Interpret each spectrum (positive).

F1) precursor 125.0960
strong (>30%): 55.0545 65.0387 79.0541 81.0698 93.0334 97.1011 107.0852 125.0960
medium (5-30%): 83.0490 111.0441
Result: Composition C8H13O+; not identified further. Retention time: 8.3 min.
Peak assignments: 125.0960 precursor | 107.0852 C8H11+ (H2O lost) | 97.1011 C7H13+ (CO lost) | 83.0490 C5H7O+ (C3H6 lost) | 81.0698 C6H9+ (C2H4O lost) | 79.0541 C6H7+ (C2H6O lost) | 65.0387 C5H5+ (C3H8O lost) | 55.0545 C4H7+ (C4H6O lost)

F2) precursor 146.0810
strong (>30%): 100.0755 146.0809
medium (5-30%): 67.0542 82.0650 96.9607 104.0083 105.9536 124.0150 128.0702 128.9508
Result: Ion C6H12NO3+, likely [M+H]+ of C6H11NO3; structure open. Retention time: 7.8 min.
Peak assignments: 146.0809 precursor | 128.0702 C6H10NO2+ (H2O lost) | 100.0755 C5H10NO+ (CH2O2 lost) | 82.0650 C5H8N+ (CH2O2 + H2O lost) | 67.0542 C5H7+ (CH5NO3 lost)

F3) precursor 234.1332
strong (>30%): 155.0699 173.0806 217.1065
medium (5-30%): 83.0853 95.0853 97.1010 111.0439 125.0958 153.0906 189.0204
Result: Ion C10H20NO5+, likely [M+NH4]+ of C10H16O5; structure open. Retention time: 8.1 min.
Peak assignments: 217.1065 C10H17O5+ (NH3 lost) | 173.0806 C8H13O4+ (C2H7NO lost) | 155.0699 C8H11O3+ (C2H9NO2 lost) | 153.0906 C9H13O2+ (CH7NO3 lost) | 125.0958 C8H13O+ (C2H7NO4 lost) | 111.0439 C6H7O2+ (C4H13NO3 lost) | 97.1010 C7H13+ (C3H7NO5 lost) | 95.0853 C7H11+ (C3H9NO5 lost) | 83.0853 C6H11+ (C4H9NO5 lost)
Possible structures for C10H16O5 [M+NH4]+ (probability): Lactone G (AA-DEG), O=C1CCCCC(=O)OCCOCCO1 0.27 | CC1OC2OC(C)C3OC(C)OC3C2O1 0.06 | CC1OC2OC3C(C)OC(C)OC3C2O1 0.04 | 6-(2-ethenoxyethoxy)-6-oxohexanoic acid, C=COCCOC(=O)CCCCC(=O)O 0.03 | none of these 0.60

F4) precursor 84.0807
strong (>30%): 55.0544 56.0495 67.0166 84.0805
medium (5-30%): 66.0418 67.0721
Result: Composition C5H10N+; not identified further. May be an in-source fragment. Retention time: 8.0 min.
Peak assignments: 84.0805 precursor | 56.0495 C3H6N+ (C2H4 lost) | 55.0544 C4H7+ (CH3N lost)

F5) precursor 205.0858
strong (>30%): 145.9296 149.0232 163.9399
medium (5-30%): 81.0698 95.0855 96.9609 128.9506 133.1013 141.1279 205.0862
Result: Composition C12H13O3+; not identified further. Retention time: 8.3 min.
Peak assignments: 205.0862 precursor | 149.0232 C8H5O3+ (C4H8 lost) | 133.1013 C10H13+ (C2O3 lost) | 81.0698 C6H9+ (C6H4O3 lost)
Possible structures (probability): Monobutyl phthalate, CCCCOC(=O)c1ccccc1C(=O)O as [M+H-H2O]+ 0.10 | 7-phenyl-3,8,9-trioxatricyclo[4.2.1.02,4]nonane, c1ccc(C2OC3OC2CC2OC23)cc1 as [M+H]+ 0.06 | none of these 0.84

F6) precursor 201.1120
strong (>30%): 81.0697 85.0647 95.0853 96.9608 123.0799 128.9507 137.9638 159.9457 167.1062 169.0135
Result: Composition C10H17O4+; not identified further. May be an in-source fragment. Retention time: 7.8 min.
Peak assignments: 123.0799 C8H11O+ (C2H6O3 lost) | 95.0853 C7H11+ (C3H6O4 lost) | 85.0647 C5H9O+ (C5H8O3 lost) | 81.0697 C6H9+ (C4H8O4 lost)

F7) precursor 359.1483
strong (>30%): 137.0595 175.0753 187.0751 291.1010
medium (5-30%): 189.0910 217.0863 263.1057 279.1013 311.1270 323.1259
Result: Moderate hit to pinoresinol, c1(OC)cc(C2OCC3C(c4ccc(O)c(OC)c4)OCC23)ccc1O; C20H22O6 as [M+H]+. The formula is firmer than the structure. Retention time: 8.2 min.
Peak assignments: 311.1270 C19H19O4+ (CH4O2 lost) | 291.1010 C19H15O3+ (CH8O3 lost) | 279.1013 C18H15O3+ (C2H8O3 lost) | 263.1057 C18H15O2+ (C2H8O4 lost) | 217.0863 C13H13O3+ (C7H10O3 lost) | 189.0910 C12H13O2+ (C8H10O4 lost) | 187.0751 C12H11O2+ (C8H12O4 lost) | 175.0753 C11H11O2+ (C9H12O4 lost) | 137.0595 C8H9O2+

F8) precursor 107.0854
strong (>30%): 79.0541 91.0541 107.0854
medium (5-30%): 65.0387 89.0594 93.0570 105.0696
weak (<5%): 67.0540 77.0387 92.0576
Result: Composition C8H11+; not identified further. May be an in-source fragment. Retention time: 8.3 min.
Peak assignments: 107.0854 precursor | 91.0541 C7H7+ (CH4 lost) | 79.0541 C6H7+ (C2H4 lost) | 77.0387 C6H5+ (C2H6 lost) | 65.0387 C5H5+ (C3H6 lost)

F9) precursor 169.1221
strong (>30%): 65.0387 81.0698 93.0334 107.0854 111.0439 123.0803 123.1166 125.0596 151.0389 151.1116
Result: Composition C10H17O2+; not identified further. Retention time: 8.0 min.
Peak assignments: 151.1116 C10H15O+ (H2O lost) | 125.0596 C7H9O2+ (C3H8 lost) | 123.1166 C9H15+ (CH2O2 lost) | 123.0803 C8H11O+ (C2H6O lost) | 111.0439 C6H7O2+ (C4H10 lost) | 107.0854 C8H11+ (C2H6O2 lost) | 81.0698 C6H9+ (C4H8O2 lost) | 65.0387 C5H5+ (C5H12O2 lost)

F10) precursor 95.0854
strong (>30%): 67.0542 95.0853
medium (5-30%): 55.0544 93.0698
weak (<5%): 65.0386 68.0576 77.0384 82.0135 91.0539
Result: Composition C7H11+; not identified further. Retention time: 8.2 min.
Peak assignments: 95.0853 precursor | 67.0542 C5H7+ (C2H4 lost) | 55.0544 C4H7+ (C3H4 lost)

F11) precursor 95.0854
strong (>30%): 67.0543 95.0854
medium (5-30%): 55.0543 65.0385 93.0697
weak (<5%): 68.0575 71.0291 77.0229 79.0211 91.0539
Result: Composition C7H11+; not identified further. May be an in-source fragment. Retention time: 7.9 min.
Peak assignments: 95.0854 precursor | 67.0543 C5H7+ (C2H4 lost) | 65.0385 C5H5+ (C2H6 lost) | 55.0543 C4H7+ (C3H4 lost)

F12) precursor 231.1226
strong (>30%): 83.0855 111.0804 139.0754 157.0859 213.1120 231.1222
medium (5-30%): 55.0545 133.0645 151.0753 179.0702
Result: Composition C11H19O5+; not identified further. Retention time: 7.7 min.
Peak assignments: 231.1222 precursor | 213.1120 C11H17O4+ (H2O lost) | 179.0702 C10H11O3+ (CH8O2 lost) | 157.0859 C8H13O3+ (C3H6O2 lost) | 151.0753 C9H11O2+ (C2H8O3 lost) | 139.0754 C8H11O2+ (C3H8O3 lost) | 133.0645 C9H9O+ (C2H10O4 lost) | 111.0804 C7H11O+ (C4H8O4 lost) | 83.0855 C6H11+ (C5H8O5 lost) | 55.0545 C4H7+ (C7H12O5 lost)

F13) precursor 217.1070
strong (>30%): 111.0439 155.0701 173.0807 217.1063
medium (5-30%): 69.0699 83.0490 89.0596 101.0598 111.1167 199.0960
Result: Composition C10H17O5+; not identified further. Retention time: 8.4 min.
Peak assignments: 217.1063 precursor | 199.0960 C10H15O4+ (H2O lost) | 173.0807 C8H13O4+ (C2H4O lost) | 155.0701 C8H11O3+ (C2H6O2 lost) | 111.1167 C8H15+ (C2H2O5 lost) | 111.0439 C6H7O2+ (C4H10O3 lost) | 101.0598 C5H9O2+ (C5H8O3 lost) | 89.0596 C4H9O2+ (C6H8O3 lost) | 83.0490 C5H7O+ (C5H10O4 lost) | 69.0699 C5H9+ (C5H8O5 lost)

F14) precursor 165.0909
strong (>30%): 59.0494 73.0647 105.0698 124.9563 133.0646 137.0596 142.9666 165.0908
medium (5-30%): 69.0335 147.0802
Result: Composition C10H13O2+; not identified further. Retention time: 8.1 min.
Peak assignments: 165.0908 precursor | 147.0802 C10H11O+ (H2O lost) | 137.0596 C8H9O2+ (C2H4 lost) | 133.0646 C9H9O+ (CH4O lost) | 105.0698 C8H9+ (C2H4O2 lost) | 73.0647 C4H9O+ (C6H4O lost) | 69.0335 C4H5O+ (C6H8O lost) | 59.0494 C3H7O+ (C7H6O lost)

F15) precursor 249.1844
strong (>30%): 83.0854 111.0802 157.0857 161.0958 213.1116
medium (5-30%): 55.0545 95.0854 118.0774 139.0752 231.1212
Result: Composition C16H25O2+; not identified further. May be an in-source fragment. Retention time: 8.2 min.
Peak assignments: 161.0958 C11H13O+ (C5H12O lost) | 139.0752 C8H11O2+ (C8H14 lost) | 118.0774 C9H10+• | 111.0802 C7H11O+ (C9H14O lost) | 95.0854 C7H11+ (C9H14O2 lost) | 83.0854 C6H11+ (C10H14O2 lost) | 55.0545 C4H7+ (C12H18O2 lost)

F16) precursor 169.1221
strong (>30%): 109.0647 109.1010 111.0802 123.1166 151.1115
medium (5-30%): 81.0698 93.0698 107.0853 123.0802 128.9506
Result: Composition C10H17O2+; not identified further. Retention time: 7.7 min.
Peak assignments: 151.1115 C10H15O+ (H2O lost) | 123.1166 C9H15+ (CH2O2 lost) | 123.0802 C8H11O+ (C2H6O lost) | 111.0802 C7H11O+ (C3H6O lost) | 109.1010 C8H13+ (C2H4O2 lost) | 109.0647 C7H9O+ (C3H8O lost) | 107.0853 C8H11+ (C2H6O2 lost) | 93.0698 C7H9+ (C3H8O2 lost) | 81.0698 C6H9+ (C4H8O2 lost)

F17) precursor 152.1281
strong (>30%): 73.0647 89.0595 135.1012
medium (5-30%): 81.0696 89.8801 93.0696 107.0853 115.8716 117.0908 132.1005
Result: Ion C6H18NO3+, likely [M+NH4]+ of C6H14O3; structure open. Likely class: Organooxygen compounds. Retention time: 7.8 min.
Peak assignments: 135.1012 C6H15O3+ (NH3 lost) | 117.0908 C6H13O2+ (H2O + NH3 lost) | 89.0595 C4H9O2+ (C2H9NO lost) | 81.0696 C6H9+ (H9NO3 lost) | 73.0647 C4H9O+ (C2H9NO2 lost)
Possible structures for C6H14O3 [M+NH4]+ (probability): 2-(2-Ethoxyethoxy)ethanol, CCOCCOCCO 0.61 | none of these 0.39

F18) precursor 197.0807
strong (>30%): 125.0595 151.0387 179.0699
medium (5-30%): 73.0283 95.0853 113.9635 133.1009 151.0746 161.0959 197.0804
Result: Composition C10H13O4+; not identified further. Retention time: 7.9 min.
Peak assignments: 197.0804 precursor | 179.0699 C10H11O3+ (H2O lost) | 151.0746 C9H11O2+ (CH2O2 lost) | 151.0387 C8H7O3+ (C2H6O lost) | 125.0595 C7H9O2+ (C3H4O2 lost) | 95.0853 C7H11+ (C3H2O4 lost) | 73.0283 C3H5O2+ (C7H8O2 lost)

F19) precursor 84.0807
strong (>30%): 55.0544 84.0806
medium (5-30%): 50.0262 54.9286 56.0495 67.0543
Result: Composition C5H10N+; not identified further. Retention time: 8.3 min.
Peak assignments: 84.0806 precursor | 67.0543 C5H7+ (NH3 lost) | 56.0495 C3H6N+ (C2H4 lost) | 55.0544 C4H7+ (CH3N lost)

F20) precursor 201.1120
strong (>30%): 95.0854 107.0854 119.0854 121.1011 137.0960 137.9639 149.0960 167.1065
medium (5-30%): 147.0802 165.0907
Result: Composition C10H17O4+; not identified further. Retention time: 8.4 min.
Peak assignments: 165.0907 C10H13O2+ (2 H2O lost) | 147.0802 C10H11O+ (3 H2O lost) | 137.0960 C9H13O+ (CH2O2 + H2O lost) | 121.1011 C9H13+ (CH4O4 lost) | 119.0854 C9H11+ (CH6O4 lost) | 107.0854 C8H11+ (C2H6O4 lost) | 95.0854 C7H11+ (C3H6O4 lost)

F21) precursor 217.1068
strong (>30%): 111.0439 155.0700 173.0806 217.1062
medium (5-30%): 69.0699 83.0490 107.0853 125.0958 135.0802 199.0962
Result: Composition C10H17O5+; not identified further. Retention time: 8.2 min.
Peak assignments: 217.1062 precursor | 199.0962 C10H15O4+ (H2O lost) | 173.0806 C8H13O4+ (C2H4O lost) | 155.0700 C8H11O3+ (C2H6O2 lost) | 135.0802 C9H11O+ (CH6O4 lost) | 125.0958 C8H13O+ (C2H4O4 lost) | 111.0439 C6H7O2+ (C4H10O3 lost) | 107.0853 C8H11+ (C2H6O5 lost) | 83.0490 C5H7O+ (C5H10O4 lost) | 69.0699 C5H9+ (C5H8O5 lost)

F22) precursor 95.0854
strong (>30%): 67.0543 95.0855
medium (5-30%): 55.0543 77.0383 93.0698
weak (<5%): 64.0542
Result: Composition C7H11+; not identified further. May be an in-source fragment. Retention time: 8.0 min.
Peak assignments: 95.0855 precursor | 67.0543 C5H7+ (C2H4 lost) | 55.0543 C4H7+ (C3H4 lost)

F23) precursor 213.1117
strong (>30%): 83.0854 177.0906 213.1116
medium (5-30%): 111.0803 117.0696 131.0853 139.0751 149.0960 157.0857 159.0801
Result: Composition C11H17O4+; not identified further. Retention time: 8.1 min.
Peak assignments: 213.1116 precursor | 177.0906 C11H13O2+ (2 H2O lost) | 159.0801 C11H11O+ (3 H2O lost) | 157.0857 C8H13O3+ (C3H4O lost) | 149.0960 C10H13O+ (CH2O2 + H2O lost) | 139.0751 C8H11O2+ (C3H6O2 lost) | 131.0853 C10H11+ (CH6O4 lost) | 117.0696 C9H9+ (C2H8O4 lost) | 111.0803 C7H11O+ (C4H6O3 lost) | 83.0854 C6H11+ (C5H6O4 lost)

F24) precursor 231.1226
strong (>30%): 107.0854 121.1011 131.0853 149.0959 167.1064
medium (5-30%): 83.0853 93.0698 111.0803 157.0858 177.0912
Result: Ion C11H19O5+, likely [M+H]+ of C11H18O5; structure open. Retention time: 8.3 min.
Peak assignments: 177.0912 C11H13O2+ (3 H2O lost) | 167.1064 C10H15O2+ (CH2O2 + H2O lost) | 157.0858 C8H13O3+ (C3H6O2 lost) | 149.0959 C10H13O+ (CH6O4 lost) | 131.0853 C10H11+ (CH8O5 lost) | 121.1011 C9H13+ (C2H6O5 lost) | 111.0803 C7H11O+ (C4H8O4 lost) | 107.0854 C8H11+ (C3H8O5 lost) | 93.0698 C7H9+ (C4H10O5 lost) | 83.0853 C6H11+ (C5H8O5 lost)

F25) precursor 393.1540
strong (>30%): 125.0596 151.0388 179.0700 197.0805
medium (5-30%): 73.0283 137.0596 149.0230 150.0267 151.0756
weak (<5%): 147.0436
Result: Composition C20H25O8+; not identified further. Retention time: 7.7 min.
Peak assignments: 197.0805 C10H13O4+ (C10H12O4 lost) | 179.0700 C10H11O3+ | 151.0756 C9H11O2+ | 151.0388 C8H7O3+ | 149.0230 C8H5O3+ | 137.0596 C8H9O2+ | 125.0596 C7H9O2+ | 73.0283 C3H5O2+

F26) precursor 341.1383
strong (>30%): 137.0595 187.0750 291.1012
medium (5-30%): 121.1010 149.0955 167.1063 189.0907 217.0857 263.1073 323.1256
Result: Composition C20H21O5+; not identified further. Retention time: 8.0 min.
Peak assignments: 291.1012 C19H15O3+ (CH6O2 lost) | 263.1073 C18H15O2+ (C2H6O3 lost) | 217.0857 C13H13O3+ (C7H8O2 lost) | 189.0907 C12H13O2+ (C8H8O3 lost) | 187.0750 C12H11O2+ (C8H10O3 lost) | 167.1063 C10H15O2+ (C10H6O3 lost) | 149.0955 C10H13O+ (C10H8O4 lost) | 137.0595 C8H9O2+ | 121.1010 C9H13+

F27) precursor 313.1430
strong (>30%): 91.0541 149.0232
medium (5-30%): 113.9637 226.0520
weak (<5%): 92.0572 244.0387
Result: [M+H]+ of C19H20O4: Benzyl butyl phthalate, CCCCOC(=O)c1ccccc1C(=O)OCc1ccccc1, or an isomer much like it. Retention time: 8.3 min.
Peak assignments: 149.0232 C8H5O3+ (C11H16O lost) | 91.0541 C7H7+
Possible structures for C19H20O4 [M+H]+ (probability): Benzyl butyl phthalate, CCCCOC(=O)c1ccccc1C(=O)OCc1ccccc1 0.48 | none of these 0.52

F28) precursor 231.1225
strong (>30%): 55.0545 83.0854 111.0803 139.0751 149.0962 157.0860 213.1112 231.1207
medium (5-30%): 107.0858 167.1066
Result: Composition C11H19O5+; not identified further. Retention time: 7.9 min.
Peak assignments: 231.1207 precursor | 213.1112 C11H17O4+ (H2O lost) | 167.1066 C10H15O2+ (CH2O2 + H2O lost) | 157.0860 C8H13O3+ (C3H6O2 lost) | 149.0962 C10H13O+ (CH6O4 lost) | 139.0751 C8H11O2+ (C3H8O3 lost) | 111.0803 C7H11O+ (C4H8O4 lost) | 107.0858 C8H11+ (C3H8O5 lost) | 83.0854 C6H11+ (C5H8O5 lost) | 55.0545 C4H7+ (C7H12O5 lost)
Possible structures for C11H18O5 [M+H]+ (probability): 8-(oxiran-2-ylmethoxy)-8-oxooctanoic acid, O=C(O)CCCCCCC(=O)OCC1CO1 0.15 | none of these 0.85

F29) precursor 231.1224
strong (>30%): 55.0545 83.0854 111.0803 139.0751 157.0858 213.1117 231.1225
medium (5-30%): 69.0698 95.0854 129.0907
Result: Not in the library, but it fragments like Suberyl glycine (O=C(O)CCCCCCC(=O)NCC(=O)O) offset by -0.9952 = +CH -N. That gives C11H18O5 ([M+H]+). The link is tentative. Retention time: 8.2 min.
Peak assignments: 231.1225 precursor | 213.1117 C11H17O4+ (H2O lost) | 157.0858 C8H13O3+ (C3H6O2 lost) | 139.0751 C8H11O2+ (C3H8O3 lost) | 129.0907 C7H13O2+ (C4H6O3 lost) | 111.0803 C7H11O+ (C4H8O4 lost) | 95.0854 C7H11+ (C4H8O5 lost) | 83.0854 C6H11+ (C5H8O5 lost) | 69.0698 C5H9+ (C6H10O5 lost) | 55.0545 C4H7+ (C7H12O5 lost)

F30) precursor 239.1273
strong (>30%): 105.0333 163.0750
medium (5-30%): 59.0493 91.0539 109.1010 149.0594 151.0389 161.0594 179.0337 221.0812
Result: Ion C13H19O4+, likely [M+H]+ of C13H18O4; structure open. Retention time: 8.0 min.
Peak assignments: 163.0750 C10H11O2+ (C3H8O2 lost) | 161.0594 C10H9O2+ (C3H10O2 lost) | 151.0389 C8H7O3+ (C5H12O lost) | 149.0594 C9H9O2+ (C4H10O2 lost) | 109.1010 C8H13+ (C5H6O4 lost) | 105.0333 C7H5O+ (C6H14O3 lost) | 91.0539 C7H7+ (C6H12O4 lost) | 59.0493 C3H7O+ (C10H12O3 lost)
Possible structures for C13H18O4 [M+H]+ (probability): 2-[2-(2-methoxyethoxy)ethoxy]-1-phenylethanone, COCCOCCOCC(=O)c1ccccc1 0.14 | 1-(2-hydroxypropoxy)propan-2-yl benzoate, CC(O)COCC(C)OC(=O)c1ccccc1 0.09 | none of these 0.77

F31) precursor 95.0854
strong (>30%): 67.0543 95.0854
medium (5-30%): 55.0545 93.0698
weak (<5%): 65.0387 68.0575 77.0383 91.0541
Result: Composition C7H11+; not identified further. May be an in-source fragment. Retention time: 7.7 min.
Peak assignments: 95.0854 precursor | 67.0543 C5H7+ (C2H4 lost) | 65.0387 C5H5+ (C2H6 lost) | 55.0545 C4H7+ (C3H4 lost)

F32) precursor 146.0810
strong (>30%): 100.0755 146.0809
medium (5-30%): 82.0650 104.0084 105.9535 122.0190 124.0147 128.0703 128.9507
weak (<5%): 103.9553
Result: Ion C6H12NO3+, likely [M+H]+ of C6H11NO3; structure open. Retention time: 8.2 min.
Peak assignments: 146.0809 precursor | 128.0703 C6H10NO2+ (H2O lost) | 100.0755 C5H10NO+ (CH2O2 lost) | 82.0650 C5H8N+ (CH2O2 + H2O lost)
Possible structures for C6H11NO3 [M+H]+ (probability): CN1CC(O)CC1C(=O)O 0.05 | O=C(O)C1CCC(O)CN1 0.05 | O=C(O)C1CC(O)CCN1 0.03 | none of these 0.87

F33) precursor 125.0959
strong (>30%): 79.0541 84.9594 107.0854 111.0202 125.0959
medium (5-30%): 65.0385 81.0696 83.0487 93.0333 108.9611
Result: Composition C8H13O+; not identified further. Retention time: 8.2 min.
Peak assignments: 125.0959 precursor | 107.0854 C8H11+ (H2O lost) | 83.0487 C5H7O+ (C3H6 lost) | 81.0696 C6H9+ (C2H4O lost) | 79.0541 C6H7+ (C2H6O lost) | 65.0385 C5H5+ (C3H8O lost)
Possible structures (probability): 2,3-Dimethyl-2-cyclohexen-1-one, CC1=C(C)C(=O)CCC1 as [M+H]+ 0.07 | gamma-Octanolactone, CCCCC1CCC(=O)O1 as [M+H-H2O]+ 0.07 | 2-butylfuran, CCCCc1ccco1 as [M+H]+ 0.06 | none of these 0.80

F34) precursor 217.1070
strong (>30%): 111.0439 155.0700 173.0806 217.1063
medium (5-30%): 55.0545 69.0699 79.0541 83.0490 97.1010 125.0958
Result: Composition C10H17O5+; not identified further. Retention time: 7.7 min.
Peak assignments: 217.1063 precursor | 173.0806 C8H13O4+ (C2H4O lost) | 155.0700 C8H11O3+ (C2H6O2 lost) | 125.0958 C8H13O+ (C2H4O4 lost) | 111.0439 C6H7O2+ (C4H10O3 lost) | 97.1010 C7H13+ (C3H4O5 lost) | 83.0490 C5H7O+ (C5H10O4 lost) | 79.0541 C6H7+ (C4H10O5 lost) | 69.0699 C5H9+ (C5H8O5 lost) | 55.0545 C4H7+ (C6H10O5 lost)

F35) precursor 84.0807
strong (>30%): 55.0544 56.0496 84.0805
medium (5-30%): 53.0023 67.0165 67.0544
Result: Composition C5H10N+; not identified further. Retention time: 7.7 min.
Peak assignments: 84.0805 precursor | 67.0544 C5H7+ (NH3 lost) | 56.0496 C3H6N+ (C2H4 lost) | 55.0544 C4H7+ (CH3N lost)

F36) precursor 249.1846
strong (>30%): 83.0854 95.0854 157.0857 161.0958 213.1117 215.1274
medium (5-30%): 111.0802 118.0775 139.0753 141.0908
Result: Composition C16H25O2+; not identified further. May be an in-source fragment. Retention time: 7.7 min.
Peak assignments: 161.0958 C11H13O+ (C5H12O lost) | 141.0908 C8H13O2+ (C8H12 lost) | 139.0753 C8H11O2+ (C8H14 lost) | 118.0775 C9H10+• | 111.0802 C7H11O+ (C9H14O lost) | 95.0854 C7H11+ (C9H14O2 lost) | 83.0854 C6H11+ (C10H14O2 lost)

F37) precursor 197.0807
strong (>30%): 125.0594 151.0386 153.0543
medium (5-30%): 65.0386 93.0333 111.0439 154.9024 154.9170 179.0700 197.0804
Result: Composition C10H13O4+; not identified further. Retention time: 8.1 min.
Peak assignments: 197.0804 precursor | 179.0700 C10H11O3+ (H2O lost) | 153.0543 C8H9O3+ (C2H4O lost) | 151.0386 C8H7O3+ (C2H6O lost) | 125.0594 C7H9O2+ (C3H4O2 lost) | 111.0439 C6H7O2+ (C4H6O2 lost) | 93.0333 C6H5O+ (C4H8O3 lost) | 65.0386 C5H5+ (C5H8O4 lost)

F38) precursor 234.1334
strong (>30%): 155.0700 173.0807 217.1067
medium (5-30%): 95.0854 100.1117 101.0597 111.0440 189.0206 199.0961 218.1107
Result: Composition C10H20NO5+; not identified further. Retention time: 8.3 min.
Peak assignments: 217.1067 C10H17O5+ (NH3 lost) | 199.0961 C10H15O4+ (H2O + NH3 lost) | 173.0807 C8H13O4+ (C2H7NO lost) | 155.0700 C8H11O3+ (C2H9NO2 lost) | 111.0440 C6H7O2+ (C4H13NO3 lost) | 101.0597 C5H9O2+ (C5H11NO3 lost) | 95.0854 C7H11+ (C3H9NO5 lost)

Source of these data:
Listed for the study as a whole: Bacteria, Fungi
Acquired on: Q Exactive Plus
Preparation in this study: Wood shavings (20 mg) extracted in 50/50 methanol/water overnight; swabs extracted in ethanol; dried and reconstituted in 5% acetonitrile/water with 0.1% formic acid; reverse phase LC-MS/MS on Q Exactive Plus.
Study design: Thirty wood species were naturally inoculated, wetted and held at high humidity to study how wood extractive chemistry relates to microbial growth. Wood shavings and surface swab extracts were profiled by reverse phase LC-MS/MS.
Sample: material: wood shavings extract; extract: 50% methanol soak; method: reverse phase LC-MS/MS, Q Exactive Plus
Study: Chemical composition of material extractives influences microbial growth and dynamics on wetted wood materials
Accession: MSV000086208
